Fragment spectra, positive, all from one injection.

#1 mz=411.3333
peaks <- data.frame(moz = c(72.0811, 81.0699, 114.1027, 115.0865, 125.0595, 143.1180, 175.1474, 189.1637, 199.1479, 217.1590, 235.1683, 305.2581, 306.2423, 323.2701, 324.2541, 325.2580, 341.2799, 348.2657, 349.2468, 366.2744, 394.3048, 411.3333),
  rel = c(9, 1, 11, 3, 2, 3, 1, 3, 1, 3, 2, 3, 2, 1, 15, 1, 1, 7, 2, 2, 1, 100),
  label = c("C4H10N+", "C6H9+", "C5H12N3+", "C5H11N2O+", "C7H9O2+", "C7H15N2O+", "C13H19+", "C14H21+", "C15H19+", "C15H21O+", "C13H21N3O+•", "C19H33N2O+", "C19H32NO2+", "C19H35N2O2+ loss of C3H8N2O", "C19H34NO3+ loss of C3H9N3", NA, "C19H37N2O3+ loss of C3H6N2", "C20H34N3O2+ loss of C2H9NO", NA, "C20H36N3O3+ loss of C2H7N", NA, "C22H43N4O3+ (precursor)"))
Result: C22H43N4O3+; most likely C22H42N4O3 as [M+H]+. No structure assigned. (p = 0.73). It comes off at 254 s.

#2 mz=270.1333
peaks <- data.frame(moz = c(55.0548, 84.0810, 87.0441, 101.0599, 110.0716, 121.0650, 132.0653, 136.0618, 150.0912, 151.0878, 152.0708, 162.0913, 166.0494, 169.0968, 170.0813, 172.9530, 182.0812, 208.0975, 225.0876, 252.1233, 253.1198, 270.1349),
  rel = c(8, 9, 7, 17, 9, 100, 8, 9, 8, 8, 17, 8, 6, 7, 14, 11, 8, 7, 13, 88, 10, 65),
  label = c("C4H7+", "C5H10N+", "C4H7O2+", "C5H9O2+", NA, "C8H9O+", "C5H10NO3+", NA, "C9H12NO+", NA, "C8H10NO2+", "C10H12NO+", "C8H8NO3+", NA, "C8H12NO3+", NA, "C9H12NO3+ loss of C4H8O2", "C11H14NO3+ loss of C2H6O2", NA, "C13H18NO4+ loss of H2O", NA, "C13H20NO5+ (precursor)"))
Result: Level 4: C13H19NO5 | [M+H]+. It comes off at 25 s.

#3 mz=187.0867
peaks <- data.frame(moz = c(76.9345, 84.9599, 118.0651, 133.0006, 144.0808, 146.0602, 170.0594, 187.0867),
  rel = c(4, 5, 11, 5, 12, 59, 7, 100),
  label = c(NA, NA, "C8H8N+ loss of C3H3NO", NA, "C10H10N+ loss of HNCO", "C9H8NO+ loss of C2H3N", "C11H8NO+ loss of NH3", "C11H11N2O+ (precursor)"))
Result: The ion is C11H11N2O+. (p = 1.00). It comes off at 60 s.

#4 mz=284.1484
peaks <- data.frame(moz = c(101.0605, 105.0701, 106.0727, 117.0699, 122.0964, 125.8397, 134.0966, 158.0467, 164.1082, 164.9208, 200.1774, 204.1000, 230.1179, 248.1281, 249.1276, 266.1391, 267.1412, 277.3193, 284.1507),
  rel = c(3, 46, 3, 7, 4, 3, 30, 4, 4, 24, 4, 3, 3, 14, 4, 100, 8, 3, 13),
  label = c(NA, "C8H9+", NA, NA, "C8H12N+", NA, "C9H12N+", NA, NA, NA, NA, NA, "C14H16NO2+ loss of 3 H2O", "C14H18NO3+ loss of 2 H2O", NA, "C14H20NO4+ loss of H2O", NA, NA, "C14H22NO5+ (precursor)"))
Result: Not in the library, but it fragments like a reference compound (OCC(O)C(O)C(O)C(CO)NCCc1ccccc1) offset by -2.0157 = -H2. So [M+H]+ of C14H21NO5. Suggests two fewer hydrogens (one more ring or double bond). The formula is firmer than the structure. It comes off at 36 s.

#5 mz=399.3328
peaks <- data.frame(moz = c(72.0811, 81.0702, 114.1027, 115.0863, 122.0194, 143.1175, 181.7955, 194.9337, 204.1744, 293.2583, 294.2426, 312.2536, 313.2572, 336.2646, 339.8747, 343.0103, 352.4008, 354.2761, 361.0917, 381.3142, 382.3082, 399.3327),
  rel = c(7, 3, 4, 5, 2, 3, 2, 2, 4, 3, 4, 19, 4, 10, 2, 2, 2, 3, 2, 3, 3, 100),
  label = c("C4H10N+", "C6H9+", "C5H12N3+", "C5H11N2O+", NA, "C7H15N2O+", NA, NA, "C14H22N+", "C18H33N2O+", "C18H32NO2+", "C18H34NO3+ loss of C3H9N3", NA, "C19H34N3O2+ loss of C2H9NO", NA, NA, NA, "C19H36N3O3+ loss of C2H7N", NA, NA, NA, "C21H43N4O3+ (precursor)"))
Result: C21H43N4O3+; most likely C21H42N4O3 as [M+H]+. No structure assigned. (p = 0.85). It comes off at 254 s.

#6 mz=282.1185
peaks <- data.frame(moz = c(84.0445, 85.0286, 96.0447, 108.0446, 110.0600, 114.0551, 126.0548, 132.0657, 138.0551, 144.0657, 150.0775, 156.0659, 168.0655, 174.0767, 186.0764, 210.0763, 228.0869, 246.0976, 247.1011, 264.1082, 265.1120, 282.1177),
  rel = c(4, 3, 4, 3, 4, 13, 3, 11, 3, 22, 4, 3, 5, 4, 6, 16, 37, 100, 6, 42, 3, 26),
  label = c(NA, NA, "C5H6NO+", NA, NA, "C5H8NO2+", NA, "C5H10NO3+", NA, "C6H10NO3+", NA, NA, "C8H10NO3+", NA, "C8H12NO4+ loss of C2H8O4", "C10H12NO4+ loss of H8O4", "C10H14NO5+ loss of 3 H2O", "C10H16NO6+ loss of 2 H2O", NA, "C10H18NO7+ loss of H2O", NA, "C10H20NO8+ (precursor)"))
Result: C10H20NO8+; most likely C10H19NO8 as [M+H]+. No structure assigned. (p = 0.98). It comes off at 20 s.

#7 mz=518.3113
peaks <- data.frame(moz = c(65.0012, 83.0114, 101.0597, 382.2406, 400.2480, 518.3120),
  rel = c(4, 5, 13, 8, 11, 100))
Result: No annotation. It comes off at 257 s.

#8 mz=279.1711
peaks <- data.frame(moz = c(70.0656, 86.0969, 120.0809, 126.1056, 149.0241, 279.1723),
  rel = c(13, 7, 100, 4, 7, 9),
  label = c("C4H8N+", "C5H12N+", "C8H10N+", NA, "C8H5O3+", "C15H23N2O3+ (precursor)"))
Result: C15H23N2O3+; most likely C15H22N2O3 as [M+H]+. No structure assigned. Likely class: Carboxylic acids and derivatives. (p = 0.96). It comes off at 145 s.

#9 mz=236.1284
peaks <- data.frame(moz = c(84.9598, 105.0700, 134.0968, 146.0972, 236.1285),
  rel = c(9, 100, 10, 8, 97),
  label = c(NA, "C8H9+", "C9H12N+", "C10H12N+ loss of C3H6O3", "C13H18NO3+ (precursor)"))
Result: The ion is C13H18NO3+. (p = 0.98). It comes off at 42 s.

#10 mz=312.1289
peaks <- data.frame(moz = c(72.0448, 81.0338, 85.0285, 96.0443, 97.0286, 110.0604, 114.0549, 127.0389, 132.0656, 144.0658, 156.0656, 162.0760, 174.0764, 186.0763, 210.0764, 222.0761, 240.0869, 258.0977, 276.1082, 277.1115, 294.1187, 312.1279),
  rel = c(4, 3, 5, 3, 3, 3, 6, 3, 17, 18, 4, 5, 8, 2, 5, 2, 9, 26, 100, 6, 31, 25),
  label = c(NA, NA, "C4H5O2+", NA, NA, NA, "C5H8NO2+", NA, "C5H10NO3+", "C6H10NO3+", "C7H10NO3+", "C6H12NO4+", "C7H12NO4+", NA, "C10H12NO4+", NA, "C11H14NO5+ loss of H8O4", "C11H16NO6+ loss of 3 H2O", "C11H18NO7+ loss of 2 H2O", NA, "C11H20NO8+ loss of H2O", "C11H22NO9+ (precursor)"))
Result: C11H22NO9+; most likely C11H21NO9 as [M+H]+. No structure assigned. (p = 0.98). It comes off at 20 s.

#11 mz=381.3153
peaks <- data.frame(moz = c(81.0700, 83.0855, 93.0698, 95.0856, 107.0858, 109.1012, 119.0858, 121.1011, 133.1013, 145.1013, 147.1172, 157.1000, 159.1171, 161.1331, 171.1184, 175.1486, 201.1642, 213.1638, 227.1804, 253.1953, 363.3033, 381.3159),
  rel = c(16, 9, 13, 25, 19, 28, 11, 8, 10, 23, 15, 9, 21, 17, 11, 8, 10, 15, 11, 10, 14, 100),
  label = c("C6H9+", "C6H11+", "C7H9+", "C7H11+", "C8H11+", "C8H13+", "C9H11+", "C9H13+", "C10H13+", "C11H13+", "C11H15+", NA, "C12H15+", "C12H17+", NA, "C13H19+", "C15H21+", "C16H21+", "C17H23+", "C19H25+", NA, "C27H41O+ (precursor)"))
Result: The ion is C27H41O+. Likely class: Steroids and steroid derivatives. (p = 1.00). It comes off at 265 s.

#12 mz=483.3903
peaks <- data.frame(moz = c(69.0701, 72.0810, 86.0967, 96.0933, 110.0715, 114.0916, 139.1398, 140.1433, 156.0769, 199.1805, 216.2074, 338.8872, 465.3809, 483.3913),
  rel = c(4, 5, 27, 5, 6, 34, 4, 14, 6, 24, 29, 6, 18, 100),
  label = c("C5H9+", "C4H10N+", "C5H12N+", NA, "C5H8N3+", "C6H12NO+", NA, "C9H18N+", "C6H10N3O2+", "C11H23N2O+", "C11H26N3O+", NA, "C26H49N4O3+ loss of H2O", "C26H51N4O4+ (precursor)"))
Result: C26H51N4O4+; most likely C26H50N4O4 as [M+H]+. No structure assigned. (p = 0.72). It comes off at 196 s.

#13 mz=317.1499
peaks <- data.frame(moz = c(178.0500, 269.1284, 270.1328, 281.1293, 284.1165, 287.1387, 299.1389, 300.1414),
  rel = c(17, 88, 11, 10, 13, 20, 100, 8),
  label = c("C9H8NO3+", "C16H17N2O2+ loss of CH4O2", NA, "C17H17N2O2+ loss of 2 H2O", "C16H16N2O3+•", "C16H19N2O3+ loss of CH2O", "C17H19N2O3+ loss of H2O", NA))
Result: The ion is C17H21N2O4+. (p = 0.98). It comes off at 260 s.

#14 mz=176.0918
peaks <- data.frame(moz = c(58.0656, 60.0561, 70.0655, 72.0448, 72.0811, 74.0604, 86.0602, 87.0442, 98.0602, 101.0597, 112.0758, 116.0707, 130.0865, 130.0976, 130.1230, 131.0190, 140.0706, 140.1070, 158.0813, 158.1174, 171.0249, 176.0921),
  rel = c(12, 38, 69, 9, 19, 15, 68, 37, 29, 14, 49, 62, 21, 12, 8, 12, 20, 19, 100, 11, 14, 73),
  label = c("C3H8N+", NA, "C4H8N+", "C3H6NO+", "C4H10N+", "C3H8NO+", "C4H8NO+ loss of C3H6O3", "C4H7O2+ loss of C3H7NO2", "C5H8NO+ loss of C2H6O3", "C5H9O2+ loss of C2H5NO2", "C6H10NO+ loss of CH2O2 + H2O", "C5H10NO2+ loss of C2H4O2", "C6H12NO2+ loss of CH2O2", NA, NA, NA, "C7H10NO2+ loss of 2 H2O", NA, "C7H12NO3+ loss of H2O", NA, NA, "C7H14NO4+ (precursor)"))
Result: The ion is C7H14NO4+. Likely class: Carboxylic acids and derivatives. (p = 1.00). It comes off at 21 s.

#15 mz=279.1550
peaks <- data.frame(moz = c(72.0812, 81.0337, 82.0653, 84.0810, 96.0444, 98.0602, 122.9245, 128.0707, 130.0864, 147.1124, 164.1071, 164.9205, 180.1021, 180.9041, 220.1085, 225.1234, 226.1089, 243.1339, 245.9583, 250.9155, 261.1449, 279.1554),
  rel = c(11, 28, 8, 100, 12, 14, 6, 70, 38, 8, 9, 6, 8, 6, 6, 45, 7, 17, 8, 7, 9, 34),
  label = c("C4H10N+", "C5H5O+", "C5H8N+", "C5H10N+", "C5H6NO+", "C5H8NO+", NA, "C6H10NO2+", "C6H12NO2+", "C6H15N2O2+", "C10H14NO+", NA, "C10H14NO2+ loss of CH9NO4", NA, NA, "C11H17N2O3+ loss of 3 H2O", NA, "C11H19N2O4+ loss of 2 H2O", NA, NA, "C11H21N2O5+ loss of H2O", "C11H23N2O6+ (precursor)"))
Result: C11H23N2O6+; most likely C11H22N2O6 as [M+H]+. No structure assigned. Likely class: Carboxylic acids and derivatives. (p = 0.97). It comes off at 15 s.
Ranked candidates for C11H22N2O6 [M+H]+: NC(CCCCNCC(=O)C(O)C(O)CO)C(=O)O (0.40) | NC(CCCCNCC1(O)OCC(O)C1O)C(=O)O (0.23) | something else (0.37)

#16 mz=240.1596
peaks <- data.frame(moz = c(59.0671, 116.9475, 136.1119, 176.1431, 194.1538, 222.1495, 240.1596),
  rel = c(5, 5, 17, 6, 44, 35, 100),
  label = c(NA, NA, "C9H14N+", "C12H18N+ loss of CH2O2 + H2O", "C12H20NO+ loss of CH2O2", "C13H20NO2+ loss of H2O", "C13H22NO3+ (precursor)"))
Result: C13H22NO3+; most likely C13H21NO3 as [M+H]+. No structure assigned. (p = 0.92). It comes off at 60 s.

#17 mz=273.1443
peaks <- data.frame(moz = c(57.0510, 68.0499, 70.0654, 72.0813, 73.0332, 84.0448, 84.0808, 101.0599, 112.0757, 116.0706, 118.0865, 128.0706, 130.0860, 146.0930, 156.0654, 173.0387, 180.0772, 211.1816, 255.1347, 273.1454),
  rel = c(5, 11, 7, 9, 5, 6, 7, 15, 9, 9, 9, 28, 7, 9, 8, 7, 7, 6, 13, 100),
  label = c(NA, "C4H6N+", "C4H8N+", "C4H10N+", NA, "C4H6NO+", "C5H10N+", "C5H9O2+", "C6H10NO+", "C5H10NO2+", "C5H12NO2+", "C6H10NO2+", "C6H12NO2+", NA, "C7H10NO3+", NA, NA, NA, "C12H19N2O4+ loss of H2O", "C12H21N2O5+ (precursor)"))
Result: Ion formula probably C12H21N2O5+. Likely class: Carboxylic acids and derivatives. (p = 0.82). It comes off at 29 s.

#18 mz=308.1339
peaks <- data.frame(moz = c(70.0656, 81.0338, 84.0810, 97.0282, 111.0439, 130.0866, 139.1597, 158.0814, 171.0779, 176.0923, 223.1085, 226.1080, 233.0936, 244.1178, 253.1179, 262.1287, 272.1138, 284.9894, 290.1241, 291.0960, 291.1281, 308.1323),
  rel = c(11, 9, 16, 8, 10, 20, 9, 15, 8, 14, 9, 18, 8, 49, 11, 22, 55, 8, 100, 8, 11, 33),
  label = c("C4H8N+", "C5H5O+", "C5H10N+", "C5H5O2+", "C6H7O2+", "C6H12NO2+", NA, "C7H12NO3+", NA, "C7H14NO4+", NA, "C11H16NO4+ loss of CH6O4", NA, "C11H18NO5+ loss of CH2O2 + H2O", NA, "C11H20NO6+ loss of CH2O2", "C12H18NO6+ loss of 2 H2O", NA, "C12H20NO7+ loss of H2O", NA, NA, "C12H22NO8+ (precursor)"))
Result: C12H22NO8+; most likely C12H21NO8 as [M+H]+. No structure assigned. Likely class: Carboxylic acids and derivatives. (p = 0.93). It comes off at 25 s.

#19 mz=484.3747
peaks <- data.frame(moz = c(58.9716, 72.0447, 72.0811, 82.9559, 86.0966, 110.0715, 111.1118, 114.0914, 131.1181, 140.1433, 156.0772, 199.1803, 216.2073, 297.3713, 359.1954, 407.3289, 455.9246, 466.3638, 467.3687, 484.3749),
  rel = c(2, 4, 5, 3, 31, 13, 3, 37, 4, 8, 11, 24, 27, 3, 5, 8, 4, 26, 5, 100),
  label = c(NA, "C3H6NO+", "C4H10N+", NA, "C5H12N+", "C5H8N3+", NA, "C6H12NO+", "C6H15N2O+", "C9H18N+", "C6H10N3O2+", "C11H23N2O+", "C11H26N3O+", NA, NA, NA, NA, "C26H48N3O4+ loss of H2O", NA, "C26H50N3O5+ (precursor)"))
Result: Ion formula probably C26H50N3O5+. (p = 0.51). It comes off at 219 s.

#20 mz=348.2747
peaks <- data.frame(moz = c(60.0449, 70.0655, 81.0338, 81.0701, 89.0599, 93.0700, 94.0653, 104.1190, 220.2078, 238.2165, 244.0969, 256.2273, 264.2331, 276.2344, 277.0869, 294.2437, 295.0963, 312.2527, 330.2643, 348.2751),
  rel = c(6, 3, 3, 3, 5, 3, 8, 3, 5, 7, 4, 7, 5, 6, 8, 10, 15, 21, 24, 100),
  label = c("C2H6NO+", "C4H8N+", "C5H5O+", "C6H9+", NA, "C7H9+", "C6H8N+", NA, NA, "C15H28NO+", NA, "C15H30NO2+ loss of C3H8O3", "C17H30NO+ loss of CH8O4", NA, NA, "C18H32NO2+ loss of 3 H2O", NA, "C18H34NO3+ loss of 2 H2O", "C18H36NO4+ loss of H2O", "C18H38NO5+ (precursor)"))
Result: C18H38NO5+; most likely C18H37NO5 as [M+H]+. No structure assigned. (p = 0.96). It comes off at 191 s.
Ranked candidates for C18H37NO5 [M+H]+: OCCCCCCCCCCCCC(O)C1NC(CO)C(O)C1O (0.18) | Broussonetine M, OCCCC(O)CCCCCCCCCC1NC(CO)C(O)C1O (0.13) | OCCCCC(O)CCCCCCCCC1NC(CO)C(O)C1O (0.08) | something else (0.61)

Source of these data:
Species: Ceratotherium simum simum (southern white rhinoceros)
Mass spectrometer: Q Exactive
Study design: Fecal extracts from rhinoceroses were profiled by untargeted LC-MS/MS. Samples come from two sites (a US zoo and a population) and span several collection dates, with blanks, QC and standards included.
Sex: female
Health: healthy
Setting: zoo
Latitude and longitude as deposited: 32.88 N, 117.23 W
Extract: methanol-water (1:1)
Method: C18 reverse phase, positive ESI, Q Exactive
Material: feces
Data set: SD Zoo - Rhino fecal samples 2019
